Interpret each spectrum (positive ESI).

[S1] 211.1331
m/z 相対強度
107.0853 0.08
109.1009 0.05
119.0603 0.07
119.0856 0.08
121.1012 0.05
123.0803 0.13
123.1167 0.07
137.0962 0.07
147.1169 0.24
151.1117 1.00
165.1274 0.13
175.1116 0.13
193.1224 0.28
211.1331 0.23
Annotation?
Ion formula C12H19O3+; adduct and structure open. Eluted at 4.7 min.
Peaks: 211.1331 = C12H19O3+ precursor; 193.1224 = C12H17O2+ (H2O lost); 175.1116 = C12H15O+ (2 H2O lost); 165.1274 = C11H17O+ (CH2O2 lost); 151.1117 = C10H15O+ (C2H4O2 lost); 147.1169 = C11H15+ (CH2O2 + H2O lost); 137.0962 = C9H13O+ (C3H6O2 lost); 123.1167 = C9H15+ (C3H4O3 lost); 123.0803 = C8H11O+ (C4H8O2 lost); 121.1012 = C9H13+ (C3H6O3 lost); 119.0856 = C9H11+ (C3H8O3 lost); 109.1009 = C8H13+; 107.0853 = C8H11+

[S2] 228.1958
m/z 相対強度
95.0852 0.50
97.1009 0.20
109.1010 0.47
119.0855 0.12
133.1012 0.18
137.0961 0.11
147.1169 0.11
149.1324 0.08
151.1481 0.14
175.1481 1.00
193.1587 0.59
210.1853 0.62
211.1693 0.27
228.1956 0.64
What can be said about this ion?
Ion formula C13H26NO2+; adduct and structure open. Eluted at 6.9 min.
Peaks: 228.1956 = C13H26NO2+ precursor; 211.1693 = C13H23O2+ (NH3 lost); 210.1853 = C13H24NO+ (H2O lost); 193.1587 = C13H21O+ (H2O + NH3 lost); 175.1481 = C13H19+ (2 H2O + NH3 lost); 151.1481 = C11H19+ (C2H7NO2 lost); 149.1324 = C11H17+ (C2H9NO2 lost); 147.1169 = C11H15+ (C2H11NO2 lost); 133.1012 = C10H13+ (C3H13NO2 lost); 119.0855 = C9H11+; 109.1010 = C8H13+; 97.1009 = C7H13+; 95.0852 = C7H11+

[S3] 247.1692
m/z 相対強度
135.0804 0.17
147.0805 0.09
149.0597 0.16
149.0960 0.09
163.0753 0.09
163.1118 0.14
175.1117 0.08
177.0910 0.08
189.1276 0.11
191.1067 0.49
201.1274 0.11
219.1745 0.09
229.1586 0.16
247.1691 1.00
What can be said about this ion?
Ion formula C16H23O2+; adduct and structure open. Eluted at 10.1 min.
Peaks: 247.1691 = C16H23O2+ precursor; 229.1586 = C16H21O+ (H2O lost); 219.1745 = C15H23O+ (CO lost); 201.1274 = C14H17O+ (C2H6O lost); 191.1067 = C12H15O2+ (C4H8 lost); 189.1276 = C13H17O+ (C3H6O lost); 177.0910 = C11H13O2+ (C5H10 lost); 175.1117 = C12H15O+ (C4H8O lost); 163.1118 = C11H15O+ (C5H8O lost); 163.0753 = C10H11O2+ (C6H12 lost); 149.0960 = C10H13O+ (C6H10O lost); 149.0597 = C9H9O2+ (C7H14 lost); 147.0805 = C10H11O+; 135.0804 = C9H11O+

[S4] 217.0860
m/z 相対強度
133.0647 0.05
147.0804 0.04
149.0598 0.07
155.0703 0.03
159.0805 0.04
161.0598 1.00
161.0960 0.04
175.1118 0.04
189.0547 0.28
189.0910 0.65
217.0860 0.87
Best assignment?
Ion formula C13H13O3+; adduct and structure open. Eluted at 6.0 min.
Peaks: 217.0860 = C13H13O3+ precursor; 189.0910 = C12H13O2+ (CO lost); 189.0547 = C11H9O3+ (C2H4 lost); 161.0598 = C10H9O2+ (C3H4O lost); 159.0805 = C11H11O+ (C2H2O2 lost); 149.0598 = C9H9O2+ (C4H4O lost); 147.0804 = C10H11O+ (C3H2O2 lost); 133.0647 = C9H9O+ (C4H4O2 lost)

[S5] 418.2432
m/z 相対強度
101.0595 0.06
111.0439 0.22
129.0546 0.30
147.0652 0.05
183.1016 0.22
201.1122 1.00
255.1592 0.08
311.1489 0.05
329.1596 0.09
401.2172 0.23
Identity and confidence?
Level 3: C20H32O8 | [M+NH4]+ | (AA-BD)2 cylic or isomer | O=C1CCCCC(=O)OCCCCOC(=O)CCCCC(=O)OCCCCO1. Eluted at 7.5 min.
Peaks: 401.2172 = C20H33O8+ (NH3 lost); 255.1592 = C14H23O4+; 201.1122 = C10H17O4+; 183.1016 = C10H15O3+; 147.0652 = C6H11O4+; 129.0546 = C6H9O3+; 111.0439 = C6H7O2+; 101.0595 = C5H9O2+

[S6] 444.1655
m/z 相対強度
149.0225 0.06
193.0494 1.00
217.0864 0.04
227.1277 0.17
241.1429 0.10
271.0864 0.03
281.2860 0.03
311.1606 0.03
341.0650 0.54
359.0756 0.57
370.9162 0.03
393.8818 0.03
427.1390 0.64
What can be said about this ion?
Ion C23H26NO8+, likely [M+NH4]+ of C23H22O8; structure open. Eluted at 10.7 min.
Peaks: 427.1390 = C23H23O8+ (NH3 lost); 359.0756 = C18H15O8+ (C5H11N lost); 341.0650 = C18H13O7+; 241.1429 = C13H21O4+; 227.1277 = C12H19O4+; 217.0864 = C13H13O3+; 193.0494 = C10H9O4+; 149.0225 = C8H5O3+
Chance of each structure for C23H22O8 [M+NH4]+: O=C1OCCCCCOC(=O)c2ccc(cc2)C(=O)OCCOC(=O)c2ccc1cc2 (in silico) (10%); CC1(C)COC(=O)c2ccc(cc2)C(=O)OCCOC(=O)c2ccc(cc2)C(=O)OC1 (in silico) (7%); other (83%)

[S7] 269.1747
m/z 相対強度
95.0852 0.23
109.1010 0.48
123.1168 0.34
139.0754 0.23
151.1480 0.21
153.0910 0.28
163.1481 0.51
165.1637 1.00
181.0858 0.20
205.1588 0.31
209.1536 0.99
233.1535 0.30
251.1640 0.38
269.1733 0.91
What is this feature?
Ion formula C15H25O4+; adduct and structure open. Eluted at 4.9 min.
Peaks: 269.1733 = C15H25O4+ precursor; 251.1640 = C15H23O3+ (H2O lost); 233.1535 = C15H21O2+ (2 H2O lost); 209.1536 = C13H21O2+ (C2H4O2 lost); 205.1588 = C14H21O+ (CH2O2 + H2O lost); 181.0858 = C10H13O3+ (C5H12O lost); 165.1637 = C12H21+; 163.1481 = C12H19+; 153.0910 = C9H13O2+; 151.1480 = C11H19+; 139.0754 = C8H11O2+; 123.1168 = C9H15+; 109.1010 = C8H13+; 95.0852 = C7H11+

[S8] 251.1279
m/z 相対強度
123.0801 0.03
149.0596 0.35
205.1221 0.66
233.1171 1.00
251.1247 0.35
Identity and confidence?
Ion C14H19O4+, likely [M+H]+ of C14H18O4; structure open. Class: Organooxygen compounds. Eluted at 3.9 min.
Peaks: 251.1247 = C14H19O4+ precursor; 233.1171 = C14H17O3+ (H2O lost); 205.1221 = C13H17O2+ (CH2O2 lost); 149.0596 = C9H9O2+
Chance of each structure for C14H18O4 [M+H]+: 5-(4-ethoxyphenyl)-3-methyl-5-oxopentanoic acid, CCOc1ccc(C(=O)CC(C)CC(=O)O)cc1 (22%); 6-(4-ethoxyphenyl)-6-oxohexanoic acid, CCOc1ccc(C(=O)CCCCC(=O)O)cc1 (17%); other (61%)

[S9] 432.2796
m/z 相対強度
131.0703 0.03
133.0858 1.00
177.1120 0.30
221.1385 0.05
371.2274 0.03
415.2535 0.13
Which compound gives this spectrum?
Nonaethylene glycol, OCCOCCOCCOCCOCCOCCOCCOCCOCCO or a close isomer (C18H38O10, [M+NH4]+). Class: Organooxygen compounds. Eluted at 3.0 min.
Peaks: 415.2535 = C18H39O10+ (NH3 lost); 221.1385 = C10H21O5+; 177.1120 = C8H17O4+; 133.0858 = C6H13O3+
Chance of each structure for C18H38O10 [M+NH4]+: Nonaethylene glycol, OCCOCCOCCOCCOCCOCCOCCOCCOCCO (46%); other (54%)

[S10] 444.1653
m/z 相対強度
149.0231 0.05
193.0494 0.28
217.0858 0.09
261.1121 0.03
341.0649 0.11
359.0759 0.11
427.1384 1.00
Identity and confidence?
Ion C23H26NO8+, likely [M+NH4]+ of C23H22O8; structure open. Eluted at 9.6 min.
Peaks: 427.1384 = C23H23O8+ (NH3 lost); 359.0759 = C18H15O8+ (C5H11N lost); 341.0649 = C18H13O7+; 217.0858 = C13H13O3+; 193.0494 = C10H9O4+; 149.0231 = C8H5O3+
Chance of each structure for C23H22O8 [M+NH4]+: O=C1OCCCCCOC(=O)c2ccc(cc2)C(=O)OCCOC(=O)c2ccc1cc2 (in silico) (10%); CC1(C)COC(=O)c2ccc(cc2)C(=O)OCCOC(=O)c2ccc(cc2)C(=O)OC1 (in silico) (7%); other (83%)

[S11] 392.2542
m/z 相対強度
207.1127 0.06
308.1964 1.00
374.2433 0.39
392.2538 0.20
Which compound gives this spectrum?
Ion C21H34N3O4+, likely [M+H]+ of C21H33N3O4; structure open. Eluted at 11.2 min.
Peaks: 392.2538 = C21H34N3O4+ precursor; 374.2433 = C21H32N3O3+ (H2O lost); 308.1964 = C16H26N3O3+ (C5H8O lost); 207.1127 = C11H15N2O2+
Chance of each structure for C21H33N3O4 [M+H]+: CC(C)(C)C(=O)Nc1cc(NC(=O)C(C)(C)C)c(O)c(NC(=O)C(C)(C)C)c1 (in silico) (4%); CC(C)CC(=O)Nc1cc(NC(=O)CC(C)C)c(O)c(NC(=O)CC(C)C)c1 (in silico) (4%); CCCCC(=O)Nc1cc(NC(=O)CCCC)c(O)c(NC(=O)CCCC)c1 (in silico) (3%); other (89%)

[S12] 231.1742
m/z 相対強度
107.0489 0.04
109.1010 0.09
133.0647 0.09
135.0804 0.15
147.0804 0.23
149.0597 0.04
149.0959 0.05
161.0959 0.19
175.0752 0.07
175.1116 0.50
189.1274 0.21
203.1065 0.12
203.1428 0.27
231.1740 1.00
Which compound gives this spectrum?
Ion formula C16H23O+; adduct and structure open. Eluted at 9.8 min.
Peaks: 231.1740 = C16H23O+ precursor; 203.1428 = C14H19O+ (C2H4 lost); 189.1274 = C13H17O+ (C3H6 lost); 175.1116 = C12H15O+ (C4H8 lost); 161.0959 = C11H13O+ (C5H10 lost); 149.0959 = C10H13O+ (C6H10 lost); 147.0804 = C10H11O+ (C6H12 lost); 135.0804 = C9H11O+ (C7H12 lost); 133.0647 = C9H9O+ (C7H14 lost); 109.1010 = C8H13+; 107.0489 = C7H7O+

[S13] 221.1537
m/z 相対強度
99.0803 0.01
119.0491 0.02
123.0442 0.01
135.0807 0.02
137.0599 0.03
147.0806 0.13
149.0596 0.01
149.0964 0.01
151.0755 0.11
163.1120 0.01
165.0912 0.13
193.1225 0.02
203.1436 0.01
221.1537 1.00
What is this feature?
Ion formula C14H21O2+; adduct and structure open. Eluted at 13.3 min.
Peaks: 221.1537 = C14H21O2+ precursor; 203.1436 = C14H19O+ (H2O lost); 193.1225 = C12H17O2+ (C2H4 lost); 165.0912 = C10H13O2+ (C4H8 lost); 163.1120 = C11H15O+ (C3H6O lost); 151.0755 = C9H11O2+ (C5H10 lost); 149.0964 = C10H13O+ (C4H8O lost); 149.0596 = C9H9O2+ (C5H12 lost); 147.0806 = C10H11O+ (C4H10O lost); 137.0599 = C8H9O2+ (C6H12 lost); 135.0807 = C9H11O+ (C5H10O lost); 123.0442 = C7H7O2+ (C7H14 lost); 119.0491 = C8H7O+; 99.0803 = C6H11O+

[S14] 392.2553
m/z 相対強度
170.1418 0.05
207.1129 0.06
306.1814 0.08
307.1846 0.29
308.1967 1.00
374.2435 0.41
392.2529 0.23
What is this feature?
Ion C21H34N3O4+, likely [M+H]+ of C21H33N3O4; structure open. Class: Benzene and substituted derivatives. Eluted at 13.5 min.
Peaks: 392.2529 = C21H34N3O4+ precursor; 374.2435 = C21H32N3O3+ (H2O lost); 308.1967 = C16H26N3O3+ (C5H8O lost); 306.1814 = C16H24N3O3+ (C5H10O lost); 207.1129 = C11H15N2O2+
Chance of each structure for C21H33N3O4 [M+H]+: CC(C)(C)C(=O)Nc1cc(NC(=O)C(C)(C)C)c(O)c(NC(=O)C(C)(C)C)c1 (in silico) (4%); CC(C)CC(=O)Nc1cc(NC(=O)CC(C)C)c(O)c(NC(=O)CC(C)C)c1 (in silico) (4%); CCCCC(=O)Nc1cc(NC(=O)CCCC)c(O)c(NC(=O)CCCC)c1 (in silico) (3%); other (89%)

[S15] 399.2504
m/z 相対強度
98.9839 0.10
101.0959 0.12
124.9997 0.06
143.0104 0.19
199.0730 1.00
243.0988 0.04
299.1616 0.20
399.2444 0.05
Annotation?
Tri(butoxyethyl)phosphate, C18H39O7P, [M+H]+, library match (level 2). SMILES O(CCOCCCC)P(=O)(OCCOCCCC)OCCOCCCC. Eluted at 13.3 min.
Peaks: 299.1616 = C12H28O6P+ (piece *OP(=O)(OCCOCCCC)OCCOCCCC); 243.0988 = C8H20O6P+; 199.0730 = C6H16O5P+; 143.0104 = C2H8O5P+; 124.9997 = C2H6O4P+; 101.0959 = C6H13O+ (piece *CCOCCCC); 98.9839 = H4O4P+

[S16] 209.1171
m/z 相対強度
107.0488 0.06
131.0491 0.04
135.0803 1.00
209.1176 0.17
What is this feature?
Ion formula C12H17O3+; adduct and structure open. Eluted at 6.9 min.
Peaks: 209.1176 = C12H17O3+ precursor; 135.0803 = C9H11O+ (C3H6O2 lost); 107.0488 = C7H7O+

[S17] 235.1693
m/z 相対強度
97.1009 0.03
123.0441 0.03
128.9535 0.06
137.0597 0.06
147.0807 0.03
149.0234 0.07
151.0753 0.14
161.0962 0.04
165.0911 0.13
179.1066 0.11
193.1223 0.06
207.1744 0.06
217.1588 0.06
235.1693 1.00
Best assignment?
Ion formula C15H23O2+; adduct and structure open. Eluted at 13.9 min.
Peaks: 235.1693 = C15H23O2+ precursor; 217.1588 = C15H21O+ (H2O lost); 207.1744 = C14H23O+ (CO lost); 193.1223 = C12H17O2+ (C3H6 lost); 179.1066 = C11H15O2+ (C4H8 lost); 165.0911 = C10H13O2+ (C5H10 lost); 161.0962 = C11H13O+ (C4H10O lost); 151.0753 = C9H11O2+ (C6H12 lost); 147.0807 = C10H11O+ (C5H12O lost); 137.0597 = C8H9O2+ (C7H14 lost); 123.0441 = C7H7O2+; 97.1009 = C7H13+

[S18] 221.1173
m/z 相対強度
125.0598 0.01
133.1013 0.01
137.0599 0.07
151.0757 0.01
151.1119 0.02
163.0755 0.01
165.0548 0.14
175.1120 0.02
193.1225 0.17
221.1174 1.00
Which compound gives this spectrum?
Ion formula C13H17O3+; adduct and structure open. Eluted at 10.9 min.
Peaks: 221.1174 = C13H17O3+ precursor; 193.1225 = C12H17O2+ (CO lost); 175.1120 = C12H15O+ (CH2O2 lost); 165.0548 = C9H9O3+ (C4H8 lost); 151.1119 = C10H15O+ (C3H2O2 lost); 137.0599 = C8H9O2+ (C5H8O lost); 133.1013 = C10H13+ (C3H4O3 lost); 125.0598 = C7H9O2+ (C6H8O lost)

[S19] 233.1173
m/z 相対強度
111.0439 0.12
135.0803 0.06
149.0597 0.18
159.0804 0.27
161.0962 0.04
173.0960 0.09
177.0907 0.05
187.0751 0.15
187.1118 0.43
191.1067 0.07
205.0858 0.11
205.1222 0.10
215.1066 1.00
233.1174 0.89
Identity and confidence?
Ion formula C14H17O3+; adduct and structure open. Eluted at 6.8 min.
Peaks: 233.1174 = C14H17O3+ precursor; 215.1066 = C14H15O2+ (H2O lost); 205.1222 = C13H17O2+ (CO lost); 205.0858 = C12H13O3+ (C2H4 lost); 191.1067 = C12H15O2+ (C2H2O lost); 187.1118 = C13H15O+ (CH2O2 lost); 187.0751 = C12H11O2+ (C2H6O lost); 177.0907 = C11H13O2+ (C3H4O lost); 173.0960 = C12H13O+ (C2H4O2 lost); 161.0962 = C11H13O+ (C3H4O2 lost); 159.0804 = C11H11O+ (C3H6O2 lost); 149.0597 = C9H9O2+ (C5H8O lost); 135.0803 = C9H11O+ (C5H6O2 lost); 111.0439 = C6H7O2+

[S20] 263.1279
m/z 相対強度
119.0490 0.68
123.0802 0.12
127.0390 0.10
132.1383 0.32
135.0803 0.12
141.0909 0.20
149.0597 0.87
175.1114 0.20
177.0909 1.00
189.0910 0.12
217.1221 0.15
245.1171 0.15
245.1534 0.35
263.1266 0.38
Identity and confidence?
Ion formula C15H19O4+; adduct and structure open. Eluted at 7.5 min.
Peaks: 263.1266 = C15H19O4+ precursor; 245.1171 = C15H17O3+ (H2O lost); 217.1221 = C14H17O2+ (CH2O2 lost); 189.0910 = C12H13O2+ (C3H6O2 lost); 177.0909 = C11H13O2+ (C4H6O2 lost); 175.1114 = C12H15O+ (C3H4O3 lost); 149.0597 = C9H9O2+; 141.0909 = C8H13O2+; 135.0803 = C9H11O+; 127.0390 = C6H7O3+; 123.0802 = C8H11O+; 119.0490 = C8H7O+

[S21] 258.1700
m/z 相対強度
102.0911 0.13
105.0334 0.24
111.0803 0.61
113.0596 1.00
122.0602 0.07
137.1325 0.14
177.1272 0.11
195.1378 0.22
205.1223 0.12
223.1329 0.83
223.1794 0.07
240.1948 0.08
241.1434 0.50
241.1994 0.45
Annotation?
Ion formula C13H24NO4+; adduct and structure open. Eluted at 5.4 min.
Peaks: 241.1434 = C13H21O4+ (NH3 lost); 223.1329 = C13H19O3+ (H2O + NH3 lost); 205.1223 = C13H17O2+ (2 H2O + NH3 lost); 195.1378 = C12H19O2+ (CH5NO2 lost); 177.1272 = C12H17O+ (CH7NO3 lost); 137.1325 = C10H17+; 113.0596 = C6H9O2+; 111.0803 = C7H11O+; 105.0334 = C7H5O+

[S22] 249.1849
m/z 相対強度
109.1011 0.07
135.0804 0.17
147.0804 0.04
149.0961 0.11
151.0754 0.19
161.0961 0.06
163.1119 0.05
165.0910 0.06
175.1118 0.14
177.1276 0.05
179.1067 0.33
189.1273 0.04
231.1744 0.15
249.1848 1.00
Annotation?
Ion C16H25O2+, likely [M+H]+ of C16H24O2; structure open. Eluted at 10.2 min.
Peaks: 249.1848 = C16H25O2+ precursor; 231.1744 = C16H23O+ (H2O lost); 189.1273 = C13H17O+ (C3H8O lost); 179.1067 = C11H15O2+ (C5H10 lost); 177.1276 = C12H17O+ (C4H8O lost); 175.1118 = C12H15O+ (C4H10O lost); 165.0910 = C10H13O2+ (C6H12 lost); 163.1119 = C11H15O+ (C5H10O lost); 161.0961 = C11H13O+ (C5H12O lost); 151.0754 = C9H11O2+ (C7H14 lost); 149.0961 = C10H13O+; 147.0804 = C10H11O+; 135.0804 = C9H11O+; 109.1011 = C8H13+

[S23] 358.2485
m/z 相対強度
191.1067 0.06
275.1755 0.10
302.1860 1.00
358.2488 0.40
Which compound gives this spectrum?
Ion C21H32N3O2+, likely [M+H]+ of C21H31N3O2; structure open. Eluted at 7.9 min.
Peaks: 358.2488 = C21H32N3O2+ precursor; 302.1860 = C17H24N3O2+ (C4H8 lost); 275.1755 = C16H23N2O2+ (C5H9N lost); 191.1067 = C12H15O2+

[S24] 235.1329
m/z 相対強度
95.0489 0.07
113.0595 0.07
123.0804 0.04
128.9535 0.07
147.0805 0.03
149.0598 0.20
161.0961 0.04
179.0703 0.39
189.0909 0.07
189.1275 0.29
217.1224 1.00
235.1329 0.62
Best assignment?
Ion C14H19O3+, likely [M+H]+ of C14H18O3; structure open. Eluted at 8.8 min.
Peaks: 235.1329 = C14H19O3+ precursor; 217.1224 = C14H17O2+ (H2O lost); 189.1275 = C13H17O+ (CH2O2 lost); 189.0909 = C12H13O2+ (C2H6O lost); 179.0703 = C10H11O3+ (C4H8 lost); 161.0961 = C11H13O+ (C3H6O2 lost); 149.0598 = C9H9O2+ (C5H10O lost); 123.0804 = C8H11O+; 113.0595 = C6H9O2+; 95.0489 = C6H7O+
Chance of each structure for C14H18O3 [M+H]+: CCOc1ccc(C2(C(=O)O)CC2(C)C)cc1 (6%); 3-(4-ethoxyphenyl)-4-methylpent-2-enoic acid, CCOc1ccc(C(=CC(=O)O)C(C)C)cc1 (4%); other (90%)

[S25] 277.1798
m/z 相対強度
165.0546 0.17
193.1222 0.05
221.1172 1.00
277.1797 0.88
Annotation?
Ion formula C17H25O3+; adduct and structure open. Eluted at 10.4 min.
Peaks: 277.1797 = C17H25O3+ precursor; 221.1172 = C13H17O3+ (C4H8 lost); 193.1222 = C12H17O2+ (C5H8O lost); 165.0546 = C9H9O3+

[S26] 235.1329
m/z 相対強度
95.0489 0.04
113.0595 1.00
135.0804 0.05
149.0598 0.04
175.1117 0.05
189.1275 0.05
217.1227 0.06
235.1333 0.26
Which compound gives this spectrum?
Ion formula C14H19O3+; adduct and structure open. Eluted at 6.9 min.
Peaks: 235.1333 = C14H19O3+ precursor; 217.1227 = C14H17O2+ (H2O lost); 189.1275 = C13H17O+ (CH2O2 lost); 175.1117 = C12H15O+ (C2H4O2 lost); 135.0804 = C9H11O+; 113.0595 = C6H9O2+; 95.0489 = C6H7O+

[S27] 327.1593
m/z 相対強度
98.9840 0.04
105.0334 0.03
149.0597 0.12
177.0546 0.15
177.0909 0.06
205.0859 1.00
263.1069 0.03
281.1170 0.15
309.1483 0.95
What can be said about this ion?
Ion formula C20H23O4+; adduct and structure open. Eluted at 11.0 min.
Peaks: 309.1483 = C20H21O3+ (H2O lost); 281.1170 = C18H17O3+ (C2H6O lost); 205.0859 = C12H13O3+; 177.0909 = C11H13O2+; 177.0546 = C10H9O3+; 149.0597 = C9H9O2+

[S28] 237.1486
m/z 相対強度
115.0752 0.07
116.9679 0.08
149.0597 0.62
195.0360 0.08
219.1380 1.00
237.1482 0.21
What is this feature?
Ion formula C14H21O3+; adduct and structure open. Eluted at 6.4 min.
Peaks: 237.1482 = C14H21O3+ precursor; 219.1380 = C14H19O2+ (H2O lost); 149.0597 = C9H9O2+ (C5H12O lost); 115.0752 = C6H11O2+

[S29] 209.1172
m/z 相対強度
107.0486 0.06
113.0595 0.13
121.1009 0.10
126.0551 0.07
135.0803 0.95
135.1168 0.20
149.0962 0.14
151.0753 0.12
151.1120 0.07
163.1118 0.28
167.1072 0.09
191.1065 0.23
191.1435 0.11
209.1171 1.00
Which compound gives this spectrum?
Ion formula C12H17O3+; adduct and structure open. Eluted at 5.2 min.
Peaks: 209.1171 = C12H17O3+ precursor; 191.1065 = C12H15O2+ (H2O lost); 167.1072 = C10H15O2+ (C2H2O lost); 163.1118 = C11H15O+ (CH2O2 lost); 151.1120 = C10H15O+ (C2H2O2 lost); 151.0753 = C9H11O2+ (C3H6O lost); 149.0962 = C10H13O+ (C2H4O2 lost); 135.1168 = C10H15+ (C2H2O3 lost); 135.0803 = C9H11O+ (C3H6O2 lost); 121.1009 = C9H13+ (C3H4O3 lost); 113.0595 = C6H9O2+ (C6H8O lost); 107.0486 = C7H7O+

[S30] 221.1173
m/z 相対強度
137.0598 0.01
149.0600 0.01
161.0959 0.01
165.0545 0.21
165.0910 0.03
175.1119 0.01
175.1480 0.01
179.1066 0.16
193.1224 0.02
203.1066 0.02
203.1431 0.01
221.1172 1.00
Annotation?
Ion formula C13H17O3+; adduct and structure open. Eluted at 12.0 min.
Peaks: 221.1172 = C13H17O3+ precursor; 203.1066 = C13H15O2+ (H2O lost); 193.1224 = C12H17O2+ (CO lost); 179.1066 = C11H15O2+ (C2H2O lost); 175.1119 = C12H15O+ (CH2O2 lost); 165.0910 = C10H13O2+ (C3H4O lost); 165.0545 = C9H9O3+ (C4H8 lost); 161.0959 = C11H13O+ (C2H4O2 lost); 137.0598 = C8H9O2+ (C5H8O lost)

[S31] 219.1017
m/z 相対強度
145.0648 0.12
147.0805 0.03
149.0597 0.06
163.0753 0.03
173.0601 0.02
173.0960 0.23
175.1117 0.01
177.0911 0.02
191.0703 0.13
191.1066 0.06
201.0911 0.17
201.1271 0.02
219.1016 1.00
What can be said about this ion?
Ion formula C13H15O3+; adduct and structure open. Eluted at 6.4 min.
Peaks: 219.1016 = C13H15O3+ precursor; 201.0911 = C13H13O2+ (H2O lost); 191.1066 = C12H15O2+ (CO lost); 191.0703 = C11H11O3+ (C2H4 lost); 177.0911 = C11H13O2+ (C2H2O lost); 175.1117 = C12H15O+ (CO2 lost); 173.0960 = C12H13O+ (CH2O2 lost); 173.0601 = C11H9O2+ (C2H6O lost); 163.0753 = C10H11O2+ (C3H4O lost); 149.0597 = C9H9O2+ (C4H6O lost); 147.0805 = C10H11O+ (C3H4O2 lost); 145.0648 = C10H9O+ (C3H6O2 lost)

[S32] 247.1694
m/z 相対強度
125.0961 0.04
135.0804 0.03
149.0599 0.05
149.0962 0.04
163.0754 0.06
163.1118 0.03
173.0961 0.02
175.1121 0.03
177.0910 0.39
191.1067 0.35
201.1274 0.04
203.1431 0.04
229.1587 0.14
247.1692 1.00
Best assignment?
Ion formula C16H23O2+; adduct and structure open. Eluted at 12.6 min.
Peaks: 247.1692 = C16H23O2+ precursor; 229.1587 = C16H21O+ (H2O lost); 203.1431 = C14H19O+ (C2H4O lost); 201.1274 = C14H17O+ (C2H6O lost); 191.1067 = C12H15O2+ (C4H8 lost); 177.0910 = C11H13O2+ (C5H10 lost); 175.1121 = C12H15O+ (C4H8O lost); 173.0961 = C12H13O+ (C4H10O lost); 163.1118 = C11H15O+ (C5H8O lost); 163.0754 = C10H11O2+ (C6H12 lost); 149.0962 = C10H13O+ (C6H10O lost); 149.0599 = C9H9O2+ (C7H14 lost); 135.0804 = C9H11O+; 125.0961 = C8H13O+

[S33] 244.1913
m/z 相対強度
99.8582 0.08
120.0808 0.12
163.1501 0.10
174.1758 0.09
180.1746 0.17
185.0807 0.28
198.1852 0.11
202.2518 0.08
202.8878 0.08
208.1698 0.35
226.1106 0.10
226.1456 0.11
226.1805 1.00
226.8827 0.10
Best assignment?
Ion formula C13H26NO3+; adduct and structure open. Eluted at 3.8 min.
Peaks: 226.1805 = C13H24NO2+ (H2O lost); 208.1698 = C13H22NO+ (2 H2O lost); 198.1852 = C12H24NO+ (CH2O2 lost); 180.1746 = C12H22N+ (CH2O2 + H2O lost); 120.0808 = C8H10N+

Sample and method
Source: Homo sapiens
MS platform: LTQ Orbitrap Velos
Sample metadata: time: 36 h; method: lipidomics LC-MS/MS, positive mode, HSS T3, LTQ Orbitrap Velos; material: primary lung fibroblasts; treatment: mock infection (no virus)
Title: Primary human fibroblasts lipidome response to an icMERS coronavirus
